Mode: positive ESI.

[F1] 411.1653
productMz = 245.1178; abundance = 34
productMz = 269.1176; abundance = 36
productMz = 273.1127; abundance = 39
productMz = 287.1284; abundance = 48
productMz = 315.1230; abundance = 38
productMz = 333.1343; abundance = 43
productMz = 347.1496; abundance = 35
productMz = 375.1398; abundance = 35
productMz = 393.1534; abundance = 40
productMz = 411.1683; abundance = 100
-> Unknown. It comes off at 352 s.

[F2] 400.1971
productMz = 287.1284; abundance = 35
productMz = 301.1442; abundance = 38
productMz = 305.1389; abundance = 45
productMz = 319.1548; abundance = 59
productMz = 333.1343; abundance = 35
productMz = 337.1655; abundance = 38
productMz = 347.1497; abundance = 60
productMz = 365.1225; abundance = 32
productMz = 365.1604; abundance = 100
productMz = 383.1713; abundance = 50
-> The ion is C19H30NO8+. (p = 1.00). It comes off at 353 s.
Peaks: 287.1284: C17H19O4+; 301.1442: C18H21O4+ (CH9NO4 lost); 305.1389: C17H21O5+ (C2H9NO3 lost); 319.1548: C18H23O5+ (CH7NO3 lost); 333.1343: C18H21O6+ (CH9NO2 lost); 337.1655: C18H25O6+ (CH5NO2 lost); 347.1497: C19H23O6+ (2 H2O + NH3 lost); 365.1604: C19H25O7+ (H2O + NH3 lost); 383.1713: C19H27O8+ (NH3 lost)

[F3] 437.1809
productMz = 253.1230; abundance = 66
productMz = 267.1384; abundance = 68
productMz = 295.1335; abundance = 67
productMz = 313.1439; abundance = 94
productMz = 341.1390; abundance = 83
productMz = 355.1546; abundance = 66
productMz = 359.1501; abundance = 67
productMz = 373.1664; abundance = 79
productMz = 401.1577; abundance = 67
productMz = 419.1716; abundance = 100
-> Ion C22H29O9+, likely [M+H]+ of C22H28O9; structure open. (p = 0.87). It comes off at 354 s.
Peaks: 253.1230: C17H17O2+; 267.1384: C18H19O2+; 295.1335: C19H19O3+; 313.1439: C19H21O4+; 341.1390: C20H21O5+ (C2H8O4 lost); 355.1546: C21H23O5+ (CH6O4 lost); 359.1501: C20H23O6+ (C2H6O3 lost); 373.1664: C21H25O6+ (CH2O2 + H2O lost); 419.1716: C22H27O8+ (H2O lost)

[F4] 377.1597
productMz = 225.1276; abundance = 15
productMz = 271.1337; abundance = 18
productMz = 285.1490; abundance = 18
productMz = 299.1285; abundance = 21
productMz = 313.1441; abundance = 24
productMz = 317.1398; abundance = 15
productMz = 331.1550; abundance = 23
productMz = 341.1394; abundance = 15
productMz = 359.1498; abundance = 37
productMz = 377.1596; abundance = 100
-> The ion is C20H25O7+. (p = 1.00). It comes off at 354 s.
Peaks: 225.1276: C16H17O+; 271.1337: C17H19O3+; 285.1490: C18H21O3+ (C2H4O4 lost); 299.1285: C18H19O4+ (C2H6O3 lost); 313.1441: C19H21O4+ (CH2O2 + H2O lost); 317.1398: C18H21O5+ (C2H4O2 lost); 331.1550: C19H23O5+ (CH2O2 lost); 341.1394: C20H21O5+ (2 H2O lost); 359.1498: C20H23O6+ (H2O lost); 377.1596: precursor

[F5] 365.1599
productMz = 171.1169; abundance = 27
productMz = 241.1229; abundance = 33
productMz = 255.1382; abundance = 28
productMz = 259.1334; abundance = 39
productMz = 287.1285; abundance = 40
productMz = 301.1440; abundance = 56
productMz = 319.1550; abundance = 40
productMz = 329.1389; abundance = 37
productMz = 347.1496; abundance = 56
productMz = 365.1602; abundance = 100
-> The ion is C19H25O7+. (p = 1.00). It comes off at 355 s.
Peaks: 171.1169: C13H15+; 241.1229: C16H17O2+; 255.1382: C17H19O2+; 259.1334: C16H19O3+; 287.1285: C17H19O4+ (C2H6O3 lost); 301.1440: C18H21O4+ (CH2O2 + H2O lost); 319.1550: C18H23O5+ (CH2O2 lost); 329.1389: C19H21O5+ (2 H2O lost); 347.1496: C19H23O6+ (H2O lost); 365.1602: precursor

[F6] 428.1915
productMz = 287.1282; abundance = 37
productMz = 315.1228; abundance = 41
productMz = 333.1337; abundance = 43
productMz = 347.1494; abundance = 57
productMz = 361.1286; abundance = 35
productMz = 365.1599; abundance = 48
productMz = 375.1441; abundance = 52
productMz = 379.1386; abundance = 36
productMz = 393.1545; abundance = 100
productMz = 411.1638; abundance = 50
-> Ion C20H30NO9+, likely [M+NH4]+ of C20H26O9; structure open. (p = 0.98). It comes off at 355 s.
Peaks: 287.1282: C17H19O4+; 315.1228: C18H19O5+; 333.1337: C18H21O6+ (C2H9NO3 lost); 347.1494: C19H23O6+ (CH7NO3 lost); 361.1286: C19H21O7+ (CH9NO2 lost); 365.1599: C19H25O7+ (CH5NO2 lost); 375.1441: C20H23O7+ (2 H2O + NH3 lost); 379.1386: C19H23O8+ (CH7NO lost); 393.1545: C20H25O8+ (H2O + NH3 lost); 411.1638: C20H27O9+ (NH3 lost)

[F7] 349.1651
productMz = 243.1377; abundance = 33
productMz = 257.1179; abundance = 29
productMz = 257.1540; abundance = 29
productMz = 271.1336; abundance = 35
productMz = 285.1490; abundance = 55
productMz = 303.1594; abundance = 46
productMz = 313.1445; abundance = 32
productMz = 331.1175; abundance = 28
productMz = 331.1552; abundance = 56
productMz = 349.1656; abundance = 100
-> The ion is C19H25O6+. (p = 1.00). It comes off at 356 s.
Peaks: 243.1377: C16H19O2+; 257.1179: C16H17O3+ (C3H8O3 lost); 257.1540: C17H21O2+ (C2H4O4 lost); 271.1336: C17H19O3+ (C2H6O3 lost); 285.1490: C18H21O3+ (CH2O2 + H2O lost); 303.1594: C18H23O4+ (CH2O2 lost); 313.1445: C19H21O4+ (2 H2O lost); 331.1552: C19H23O5+ (H2O lost); 349.1656: precursor

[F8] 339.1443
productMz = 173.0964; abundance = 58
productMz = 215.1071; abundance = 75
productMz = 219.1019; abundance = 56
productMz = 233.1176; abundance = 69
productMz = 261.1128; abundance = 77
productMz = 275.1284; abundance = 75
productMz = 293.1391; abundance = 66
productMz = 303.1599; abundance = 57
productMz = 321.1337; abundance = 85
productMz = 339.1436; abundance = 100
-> Ion C17H23O7+, likely [M+H]+ of C17H22O7; structure open. (p = 0.94). It comes off at 357 s.
Peaks: 173.0964: C12H13O+; 215.1071: C14H15O2+; 219.1019: C13H15O3+; 233.1176: C14H17O3+; 261.1128: C15H17O4+ (C2H6O3 lost); 275.1284: C16H19O4+ (CH2O2 + H2O lost); 293.1391: C16H21O5+ (CH2O2 lost); 321.1337: C17H21O6+ (H2O lost); 339.1436: precursor

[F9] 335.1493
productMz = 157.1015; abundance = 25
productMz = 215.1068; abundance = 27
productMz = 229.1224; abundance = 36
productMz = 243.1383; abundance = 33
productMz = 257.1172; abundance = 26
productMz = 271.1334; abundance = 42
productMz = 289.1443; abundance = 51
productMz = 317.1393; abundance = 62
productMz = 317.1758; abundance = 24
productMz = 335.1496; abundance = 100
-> The ion is C18H23O6+. (p = 1.00). It comes off at 357 s.
Peaks: 157.1015: C12H13+; 215.1068: C14H15O2+; 229.1224: C15H17O2+; 243.1383: C16H19O2+ (C2H4O4 lost); 257.1172: C16H17O3+ (C2H6O3 lost); 271.1334: C17H19O3+ (CH2O2 + H2O lost); 289.1443: C17H21O4+ (CH2O2 lost); 317.1393: C18H21O5+ (H2O lost); 335.1496: precursor

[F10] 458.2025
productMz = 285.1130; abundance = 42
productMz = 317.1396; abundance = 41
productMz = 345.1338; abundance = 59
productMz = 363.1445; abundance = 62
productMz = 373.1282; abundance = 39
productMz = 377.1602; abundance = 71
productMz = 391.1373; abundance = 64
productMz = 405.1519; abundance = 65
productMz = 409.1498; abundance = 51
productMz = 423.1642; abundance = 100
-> Ion C21H32NO10+, likely [M+NH4]+ of C21H28O10; structure open. (p = 0.97). It comes off at 357 s.
Peaks: 317.1396: C18H21O5+; 345.1338: C19H21O6+; 363.1445: C19H23O7+ (C2H9NO3 lost); 373.1282: C20H21O7+ (CH11NO3 lost); 377.1602: C20H25O7+ (CH7NO3 lost); 409.1498: C20H25O9+ (CH7NO lost); 423.1642: C21H27O9+ (H2O + NH3 lost)

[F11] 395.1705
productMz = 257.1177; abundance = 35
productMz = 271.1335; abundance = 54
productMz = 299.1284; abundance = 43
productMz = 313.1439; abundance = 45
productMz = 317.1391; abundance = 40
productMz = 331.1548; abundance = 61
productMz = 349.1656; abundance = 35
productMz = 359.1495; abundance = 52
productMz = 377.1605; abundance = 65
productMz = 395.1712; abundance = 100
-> The ion is C20H27O8+. (p = 1.00). It comes off at 357 s.
Peaks: 257.1177: C16H17O3+; 271.1335: C17H19O3+; 299.1284: C18H19O4+ (C2H8O4 lost); 313.1439: C19H21O4+ (CH6O4 lost); 317.1391: C18H21O5+ (C2H6O3 lost); 331.1548: C19H23O5+ (CH2O2 + H2O lost); 349.1656: C19H25O6+ (CH2O2 lost); 359.1495: C20H23O6+ (2 H2O lost); 377.1605: C20H25O7+ (H2O lost); 395.1712: precursor

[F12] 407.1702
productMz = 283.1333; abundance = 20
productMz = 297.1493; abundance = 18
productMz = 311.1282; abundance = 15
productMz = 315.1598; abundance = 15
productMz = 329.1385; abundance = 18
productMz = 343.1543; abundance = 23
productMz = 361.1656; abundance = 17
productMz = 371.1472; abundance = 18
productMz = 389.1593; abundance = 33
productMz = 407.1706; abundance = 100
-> The ion is C21H27O8+. (p = 1.00). It comes off at 358 s.
Peaks: 283.1333: C18H19O3+; 297.1493: C19H21O3+; 311.1282: C19H19O4+ (C2H8O4 lost); 315.1598: C19H23O4+ (C2H4O4 lost); 329.1385: C19H21O5+ (C2H6O3 lost); 343.1543: C20H23O5+ (CH2O2 + H2O lost); 361.1656: C20H25O6+ (CH2O2 lost); 389.1593: C21H25O7+ (H2O lost); 407.1706: precursor

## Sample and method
Source given for the study: environmental samples
Mass spectrometer: Q Exactive
This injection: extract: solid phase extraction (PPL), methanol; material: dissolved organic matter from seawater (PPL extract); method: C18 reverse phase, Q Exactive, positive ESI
Title: Lab ETNP 2017 and 2018
MassIVE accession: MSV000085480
